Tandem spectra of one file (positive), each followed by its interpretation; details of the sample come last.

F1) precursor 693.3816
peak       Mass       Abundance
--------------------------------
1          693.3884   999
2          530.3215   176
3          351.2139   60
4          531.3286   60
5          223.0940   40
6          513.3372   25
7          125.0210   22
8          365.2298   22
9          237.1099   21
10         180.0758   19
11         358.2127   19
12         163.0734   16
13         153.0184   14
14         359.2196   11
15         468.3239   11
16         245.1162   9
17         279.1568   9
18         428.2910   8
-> No annotation. Energy setting: 27.5.

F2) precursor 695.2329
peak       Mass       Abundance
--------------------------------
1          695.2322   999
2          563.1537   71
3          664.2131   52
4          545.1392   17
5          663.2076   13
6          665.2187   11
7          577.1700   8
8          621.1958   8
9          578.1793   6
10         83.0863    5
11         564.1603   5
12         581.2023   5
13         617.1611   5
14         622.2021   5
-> Unassigned. Energy setting: 27.5.

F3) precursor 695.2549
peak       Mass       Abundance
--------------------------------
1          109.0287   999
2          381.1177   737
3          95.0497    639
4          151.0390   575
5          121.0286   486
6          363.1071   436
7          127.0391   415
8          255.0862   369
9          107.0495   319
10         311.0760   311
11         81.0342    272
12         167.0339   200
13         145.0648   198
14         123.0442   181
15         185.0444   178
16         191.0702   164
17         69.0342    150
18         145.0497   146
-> Ion formula probably C33H43O16+. Confidence 0.89. Energy setting: 27.5.
Peak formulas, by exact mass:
381.1177 C18H21O9+
363.1071 C18H19O8+
311.0760 C14H15O8+
255.0862 C12H15O6+
191.0702 C11H11O3+
185.0444 C8H9O5+
167.0339 C8H7O4+
151.0390 C8H7O3+
145.0648 C10H9O+
145.0497 C6H9O4+
127.0391 C6H7O3+
123.0442 C7H7O2+
121.0286 C7H5O2+
109.0287 C6H5O2+
107.0495 C7H7O+
95.0497 C6H7O+
81.0342 C5H5O+
69.0342 C4H5O+

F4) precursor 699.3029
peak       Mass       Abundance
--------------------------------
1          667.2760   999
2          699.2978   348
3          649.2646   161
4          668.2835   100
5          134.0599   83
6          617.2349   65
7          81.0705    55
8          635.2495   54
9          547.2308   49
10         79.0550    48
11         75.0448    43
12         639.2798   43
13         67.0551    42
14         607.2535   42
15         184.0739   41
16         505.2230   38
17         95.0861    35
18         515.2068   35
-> C38H43N4O9+; most likely C38H42N4O9 as [M+H]+. No structure assigned. Class: Tetrapyrroles and derivatives. Confidence 0.96. Energy setting: 27.5.
Chance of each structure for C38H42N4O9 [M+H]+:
COC(=O)CCC1=C(CC(=O)OC)c2cc3[nH]c(cc4nc(cc5[nH]c(cc1n2)c(CCC(=O)OC)c5CC(=O)OC)C(C)(C)C4=O)c(C)c3C 0.08
COC(=O)CCC1=C(CC(=O)OC)c2cc3[nH]c(cc4nc(cc5[nH]c(cc1n2)c(CCC(=O)OC)c5CC(=O)OC)C(=O)C4(C)C)c(C)c3C 0.06
other 0.86
Peak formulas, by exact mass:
699.2978 C38H43N4O9+ (precursor)
668.2835 C37H40N4O8+•
667.2760 C37H39N4O8+
635.2495 C36H35N4O7+
134.0599 C8H8NO+
81.0705 C6H9+
79.0550 C6H7+
75.0448 C3H7O2+
67.0551 C5H7+

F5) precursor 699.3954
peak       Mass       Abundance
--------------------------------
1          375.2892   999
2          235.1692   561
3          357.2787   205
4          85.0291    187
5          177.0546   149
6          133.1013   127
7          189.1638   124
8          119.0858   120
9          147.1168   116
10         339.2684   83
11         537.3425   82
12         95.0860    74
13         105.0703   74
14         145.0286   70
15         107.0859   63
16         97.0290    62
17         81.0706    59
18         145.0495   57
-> C36H59O13+; most likely C36H58O13 as [M+H]+. No structure assigned. Confidence 0.93. Energy setting: 27.5.
Peak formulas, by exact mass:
537.3425 C30H49O8+
375.2892 C24H39O3+
357.2787 C24H37O2+
339.2684 C24H35O+
235.1692 C15H23O2+
189.1638 C14H21+
177.0546 C10H9O3+
147.1168 C11H15+
145.0495 C6H9O4+
145.0286 C9H5O2+
133.1013 C10H13+
119.0858 C9H11+
107.0859 C8H11+
105.0703 C8H9+
97.0290 C5H5O2+
95.0860 C7H11+
85.0291 C4H5O2+
81.0706 C6H9+

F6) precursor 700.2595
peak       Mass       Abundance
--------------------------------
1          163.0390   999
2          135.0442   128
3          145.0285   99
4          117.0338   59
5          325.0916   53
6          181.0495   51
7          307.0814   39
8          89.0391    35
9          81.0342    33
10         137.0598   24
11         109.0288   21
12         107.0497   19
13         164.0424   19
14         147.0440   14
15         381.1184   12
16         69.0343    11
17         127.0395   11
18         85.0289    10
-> C35H42NO14+; most likely C35H38O14 as [M+NH4]+. No structure assigned. Confidence 0.98. Energy setting: 27.5.
Chance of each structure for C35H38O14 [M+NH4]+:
COc1cc(C2OCC3C(c4ccc(OC5OC(COC(=O)C=Cc6ccc(O)c(O)c6)C(O)C(O)C5O)c(OC)c4)OCC23)ccc1O 0.24
other 0.76
Peak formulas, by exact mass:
325.0916 C15H17O8+
181.0495 C9H9O4+
163.0390 C9H7O3+
145.0285 C9H5O2+
135.0442 C8H7O2+
117.0338 C8H5O+

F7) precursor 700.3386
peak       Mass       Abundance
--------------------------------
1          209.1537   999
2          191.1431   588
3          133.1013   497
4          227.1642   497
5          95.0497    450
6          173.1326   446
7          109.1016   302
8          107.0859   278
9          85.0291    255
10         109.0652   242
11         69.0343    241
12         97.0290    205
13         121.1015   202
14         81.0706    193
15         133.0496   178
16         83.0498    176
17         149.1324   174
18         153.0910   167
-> C30H54NO17+; most likely C30H50O17 as [M+NH4]+. No structure assigned. Confidence 0.97. Energy setting: 27.5.
Peak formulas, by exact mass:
227.1642 C13H23O3+
209.1537 C13H21O2+
191.1431 C13H19O+
173.1326 C13H17+
153.0910 C9H13O2+
149.1324 C11H17+
133.1013 C10H13+
133.0496 C5H9O4+
121.1015 C9H13+
109.1016 C8H13+
109.0652 C7H9O+
107.0859 C8H11+
97.0290 C5H5O2+
95.0497 C6H7O+
85.0291 C4H5O2+
83.0498 C5H7O+
81.0706 C6H9+
69.0343 C4H5O+

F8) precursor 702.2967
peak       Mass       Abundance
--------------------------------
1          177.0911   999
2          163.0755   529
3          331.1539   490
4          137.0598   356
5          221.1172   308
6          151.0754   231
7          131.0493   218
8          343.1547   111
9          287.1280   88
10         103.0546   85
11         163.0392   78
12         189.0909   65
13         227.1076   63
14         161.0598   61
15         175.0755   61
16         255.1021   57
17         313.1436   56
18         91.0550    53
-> C32H48NO16+; most likely C32H44O16 as [M+NH4]+. No structure assigned. Class: 2-arylbenzofuran flavonoids. Confidence 0.96. Energy setting: 27.5.
Peak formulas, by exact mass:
343.1547 C20H23O5+
331.1539 C19H23O5+
313.1436 C19H21O4+
287.1280 C17H19O4+
255.1021 C16H15O3+
227.1076 C15H15O2+
221.1172 C13H17O3+
189.0909 C12H13O2+
177.0911 C11H13O2+
175.0755 C11H11O2+
163.0755 C10H11O2+
163.0392 C9H7O3+
161.0598 C10H9O2+
151.0754 C9H11O2+
137.0598 C8H9O2+
131.0493 C9H7O+
103.0546 C8H7+
91.0550 C7H7+

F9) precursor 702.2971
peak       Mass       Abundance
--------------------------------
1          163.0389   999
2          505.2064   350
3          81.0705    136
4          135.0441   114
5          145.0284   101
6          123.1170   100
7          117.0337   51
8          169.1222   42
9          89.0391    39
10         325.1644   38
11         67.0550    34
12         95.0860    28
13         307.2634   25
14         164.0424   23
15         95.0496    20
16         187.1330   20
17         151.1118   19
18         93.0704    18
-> C32H48NO16+; most likely C32H44O16 as [M+NH4]+. No structure assigned. Confidence 0.97. Energy setting: 27.5.
Peak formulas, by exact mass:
505.2064 C26H33O10+
169.1222 C10H17O2+
163.0389 C9H7O3+
145.0284 C9H5O2+
135.0441 C8H7O2+
123.1170 C9H15+
117.0337 C8H5O+
81.0705 C6H9+

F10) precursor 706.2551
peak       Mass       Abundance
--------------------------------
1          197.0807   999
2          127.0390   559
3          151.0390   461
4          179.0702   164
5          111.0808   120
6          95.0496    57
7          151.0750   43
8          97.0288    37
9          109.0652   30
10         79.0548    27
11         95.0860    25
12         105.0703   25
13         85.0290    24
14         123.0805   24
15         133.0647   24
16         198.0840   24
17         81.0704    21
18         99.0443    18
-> C30H44NO18+; most likely C30H40O18 as [M+NH4]+. No structure assigned. Confidence 0.89. Energy setting: 27.5.
Chance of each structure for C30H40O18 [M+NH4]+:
Depressine, C=CC1C(OC2OC(CO)C(O)C(O)C2O)OC=C(C(=O)OC)C1CCOC(=O)c1cccc(OC2OC(CO)C(O)C(O)C2O)c1O 0.29
C=CC1C(OC2OC(CO)C(O)C(O)C2O)OC=C(C(=O)O)C1CCOC(=O)c1ccc(OC2OC(CO)C(O)C(O)C2O)c(OC)c1 0.10
C=CC1C(OC2OC(CO)C(O)C(O)C2O)OC=C(C(=O)OC)C1COC(=O)c1ccc(OC2OC(CO)C(O)C(O)C2O)c(OC)c1 0.08
other 0.53
Peak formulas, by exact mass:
197.0807 C10H13O4+
179.0702 C10H11O3+
151.0750 C9H11O2+
151.0390 C8H7O3+
127.0390 C6H7O3+
111.0808 C7H11O+
95.0496 C6H7O+

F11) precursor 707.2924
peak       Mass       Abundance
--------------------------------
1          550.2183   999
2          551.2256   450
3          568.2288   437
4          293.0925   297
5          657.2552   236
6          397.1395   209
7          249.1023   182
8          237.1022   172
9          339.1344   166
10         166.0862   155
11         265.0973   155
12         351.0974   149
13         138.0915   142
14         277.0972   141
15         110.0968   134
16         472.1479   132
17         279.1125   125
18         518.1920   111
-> C36H43N4O11+; most likely C36H42N4O11 as [M+H]+. No structure assigned. Class: Tetrapyrroles and derivatives. Confidence 0.94. Energy setting: 27.5.
Peak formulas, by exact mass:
657.2552 C35H37N4O9+
568.2288 C29H34N3O9+
551.2256 C26H35N2O11+
550.2183 C29H32N3O8+
518.1920 C28H28N3O7+
472.1479 C23H24N2O9+•
397.1395 C21H21N2O6+
351.0974 C19H15N2O5+
339.1344 C19H19N2O4+
293.0925 C17H13N2O3+
279.1125 C17H15N2O2+
277.0972 C17H13N2O2+
265.0973 C16H13N2O2+
249.1023 C16H13N2O+
237.1022 C15H13N2O+
166.0862 C9H12NO2+
138.0915 C8H12NO+
110.0968 C7H12N+

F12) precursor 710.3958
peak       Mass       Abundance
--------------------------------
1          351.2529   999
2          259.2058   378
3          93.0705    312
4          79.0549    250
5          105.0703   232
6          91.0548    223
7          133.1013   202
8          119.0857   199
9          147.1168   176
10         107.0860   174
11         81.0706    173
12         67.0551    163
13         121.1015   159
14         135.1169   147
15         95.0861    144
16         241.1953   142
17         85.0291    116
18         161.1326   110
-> C33H60NO15+; most likely C33H56O15 as [M+NH4]+. No structure assigned. Confidence 0.91. Energy setting: 27.5.
Peak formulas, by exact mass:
351.2529 C21H35O4+
259.2058 C18H27O+
241.1953 C18H25+
161.1326 C12H17+
147.1168 C11H15+
135.1169 C10H15+
133.1013 C10H13+
121.1015 C9H13+
119.0857 C9H11+
107.0860 C8H11+
105.0703 C8H9+
95.0861 C7H11+
93.0705 C7H9+
91.0548 C7H7+
85.0291 C4H5O2+
81.0706 C6H9+
79.0549 C6H7+
67.0551 C5H7+
